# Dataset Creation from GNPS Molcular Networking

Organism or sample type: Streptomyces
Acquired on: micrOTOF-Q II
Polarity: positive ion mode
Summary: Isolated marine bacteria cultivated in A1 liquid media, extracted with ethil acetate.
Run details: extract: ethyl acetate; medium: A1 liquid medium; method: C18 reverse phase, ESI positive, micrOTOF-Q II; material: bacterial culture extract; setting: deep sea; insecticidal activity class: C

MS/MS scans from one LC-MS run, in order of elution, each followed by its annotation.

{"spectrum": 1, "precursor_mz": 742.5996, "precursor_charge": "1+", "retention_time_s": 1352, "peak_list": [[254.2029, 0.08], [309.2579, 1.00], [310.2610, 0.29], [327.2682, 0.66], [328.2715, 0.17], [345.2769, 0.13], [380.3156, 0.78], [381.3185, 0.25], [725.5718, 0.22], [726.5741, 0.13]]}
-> The ion is C46H80NO6+. Class: Steroids and steroid derivatives. Another ion of the same compound would help confirm this. (p = 0.95).
Annotated peaks: 309.2579: C23H33+; 327.2682: C23H35O+; 345.2769: C23H37O2+; 380.3156: C23H42NO3+; 725.5718: C46H77O6+ loss of NH3

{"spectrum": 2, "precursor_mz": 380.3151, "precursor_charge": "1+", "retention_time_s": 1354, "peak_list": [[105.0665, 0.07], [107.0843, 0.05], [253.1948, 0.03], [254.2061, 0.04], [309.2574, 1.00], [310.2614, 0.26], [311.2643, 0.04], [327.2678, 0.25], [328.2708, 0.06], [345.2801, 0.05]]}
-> The ion is C23H42NO3+. Class: Steroids and steroid derivatives. (p = 1.00) Co-elutes with 1, which gives this ion as a fragment: possibly formed in the source.
Annotated peaks: 107.0843: C8H11+; 309.2574: C23H33+ loss of H9NO3; 327.2678: C23H35O+ loss of 2 H2O + NH3; 345.2801: C23H37O2+ loss of H2O + NH3

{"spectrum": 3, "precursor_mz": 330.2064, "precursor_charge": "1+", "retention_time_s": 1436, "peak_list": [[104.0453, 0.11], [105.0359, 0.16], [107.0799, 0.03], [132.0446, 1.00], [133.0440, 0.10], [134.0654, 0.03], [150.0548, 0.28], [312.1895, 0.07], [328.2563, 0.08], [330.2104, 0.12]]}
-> The ion is C20H28NO3+. (p = 0.92).
Annotated peaks: 132.0446: C8H6NO+; 150.0548: C8H8NO2+

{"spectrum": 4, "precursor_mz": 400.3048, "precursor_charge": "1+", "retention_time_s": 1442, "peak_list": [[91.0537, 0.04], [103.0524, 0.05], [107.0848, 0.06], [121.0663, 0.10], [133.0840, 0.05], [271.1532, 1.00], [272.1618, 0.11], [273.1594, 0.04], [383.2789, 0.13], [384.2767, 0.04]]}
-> C22H42NO5+; most likely C22H38O5 as [M+NH4]+. No structure assigned. Class: Benzene and substituted derivatives. (p = 0.95).
Annotated peaks: 103.0524: C8H7+; 107.0848: C8H11+; 271.1532: C14H23O5+; 383.2789: C22H39O5+ loss of NH3; 384.2767: C21H38NO5+ loss of CH4
Ranked candidates for C22H38O5 [M+NH4]+: Triton X-45(n=4), CC(C)(C)CC(C)(C)c1ccc(OCCOCCOCCOCCO)cc1: 52%; CCCCCC(C)(C)c1ccc(OCCOCCOCCOCCO)cc1: 3%; none of these: 45%

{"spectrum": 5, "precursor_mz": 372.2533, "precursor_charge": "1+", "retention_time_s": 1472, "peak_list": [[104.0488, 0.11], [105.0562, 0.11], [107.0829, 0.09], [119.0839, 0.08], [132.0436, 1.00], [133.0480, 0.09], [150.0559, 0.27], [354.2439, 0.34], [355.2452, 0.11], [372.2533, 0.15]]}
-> The ion is best explained as C23H34NO3+.
Annotated peaks: 104.0488: C7H6N+; 119.0839: C9H11+; 132.0436: C8H6NO+; 150.0559: C8H8NO2+; 354.2439: C23H32NO2+ loss of H2O; 372.2533: precursor

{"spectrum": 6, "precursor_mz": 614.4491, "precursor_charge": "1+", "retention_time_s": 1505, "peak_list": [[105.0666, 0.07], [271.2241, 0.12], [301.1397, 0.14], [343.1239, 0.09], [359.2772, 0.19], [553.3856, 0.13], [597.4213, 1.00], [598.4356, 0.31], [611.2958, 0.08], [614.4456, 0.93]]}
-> Level 4: C34H61N3O5 | [M+Na]+.
Annotated peaks: 271.2241: C16H31O3+; 359.2772: C20H39O5+; 553.3856: C33H54NaO5+ loss of CH7N3; 597.4213: C34H58N2NaO5+ loss of NH3; 614.4456: precursor

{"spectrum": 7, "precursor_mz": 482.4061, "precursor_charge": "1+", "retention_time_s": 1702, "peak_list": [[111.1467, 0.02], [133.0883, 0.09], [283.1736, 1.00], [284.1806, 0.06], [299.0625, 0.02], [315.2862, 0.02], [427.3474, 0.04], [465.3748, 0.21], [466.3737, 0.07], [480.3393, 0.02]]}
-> C25H56NO7+; most likely C25H52O7 as [M+NH4]+. No structure assigned. Class: Organooxygen compounds. (p = 0.94).
Annotated peaks: 283.1736: C12H27O7+; 465.3748: C25H53O7+ loss of NH3; 466.3737: C24H52NO7+ loss of CH4
Ranked candidates for C25H52O7 [M+NH4]+: CCCCCCCCCCCCCOCCOCCOCCOCCOCCOCCO: 30%; CCCCCCCCCCCC(C)OCCOCCOCCOCCOCCOCCO (in silico): 6%; CCCCCCC(CCCCC)COCCOCCOCCOCCOCCOCCO: 3%; none of these: 61%

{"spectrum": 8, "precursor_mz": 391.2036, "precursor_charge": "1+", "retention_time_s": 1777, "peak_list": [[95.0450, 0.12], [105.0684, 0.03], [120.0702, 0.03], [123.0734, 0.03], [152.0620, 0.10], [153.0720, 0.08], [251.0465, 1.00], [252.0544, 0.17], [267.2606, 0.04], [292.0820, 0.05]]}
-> C22H32O4P+; most likely C22H31O4P as [M+H]+. No structure assigned. (p = 0.93).
Annotated peaks: 251.0465: C12H12O4P+
Ranked candidates for C22H31O4P [M+H]+: Isodecyl diphenyl phosphate, CC(C)CCCCCCCOP(=O)(Oc1ccccc1)Oc1ccccc1: 30%; decyl diphenyl phosphate, CCCCCCCCCCOP(=O)(Oc1ccccc1)Oc1ccccc1: 7%; 3-ethyloctan-3-yl diphenyl phosphate, CCCCCC(CC)(CC)OP(=O)(Oc1ccccc1)Oc1ccccc1: 5%; 3,7-dimethyloctyl diphenyl phosphate, CC(C)CCCC(C)CCOP(=O)(Oc1ccccc1)Oc1ccccc1: 3%; none of these: 55%

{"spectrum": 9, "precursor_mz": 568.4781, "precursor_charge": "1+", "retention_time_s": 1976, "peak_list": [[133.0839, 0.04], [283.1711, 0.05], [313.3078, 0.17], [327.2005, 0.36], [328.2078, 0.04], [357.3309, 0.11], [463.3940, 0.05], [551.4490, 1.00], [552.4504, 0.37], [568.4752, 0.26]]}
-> The ion is C30H66NO8+. Class: Organooxygen compounds. (p = 0.99).
Annotated peaks: 327.2005: C14H31O8+; 463.3940: C26H55O6+; 551.4490: C30H63O8+ loss of NH3; 568.4752: precursor

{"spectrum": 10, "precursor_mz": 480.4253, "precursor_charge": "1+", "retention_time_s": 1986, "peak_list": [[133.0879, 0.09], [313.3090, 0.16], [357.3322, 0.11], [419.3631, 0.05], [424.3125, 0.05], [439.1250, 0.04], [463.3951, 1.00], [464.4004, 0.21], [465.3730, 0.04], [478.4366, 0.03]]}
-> C26H58NO6+; most likely C26H54O6 as [M+NH4]+. No structure assigned. Class: Organooxygen compounds. (p = 0.95).
Annotated peaks: 463.3951: C26H55O6+ loss of NH3
Ranked candidates for C26H54O6 [M+NH4]+: 2-[2-[2-[2-(2-hexadecoxyethoxy)ethoxy]ethoxy]ethoxy]ethanol, CCCCCCCCCCCCCCCCOCCOCCOCCOCCOCCO: 46%; none of these: 54%

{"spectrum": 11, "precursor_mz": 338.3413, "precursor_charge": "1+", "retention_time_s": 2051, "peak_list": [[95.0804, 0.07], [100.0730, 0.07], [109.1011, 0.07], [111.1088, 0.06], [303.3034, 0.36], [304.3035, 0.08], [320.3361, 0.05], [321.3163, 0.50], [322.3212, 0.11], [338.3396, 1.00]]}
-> The ion is C22H44NO+. (p = 0.93).
Annotated peaks: 109.1011: C8H13+; 303.3034: C22H39+ loss of H2O + NH3; 321.3163: C22H41O+ loss of NH3; 338.3396: precursor

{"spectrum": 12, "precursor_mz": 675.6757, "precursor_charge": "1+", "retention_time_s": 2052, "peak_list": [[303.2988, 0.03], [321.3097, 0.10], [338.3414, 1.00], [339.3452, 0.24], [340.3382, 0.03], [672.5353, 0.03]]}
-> The ion is C44H87N2O2+. (p = 0.98).
Annotated peaks: 338.3414: C22H44NO+
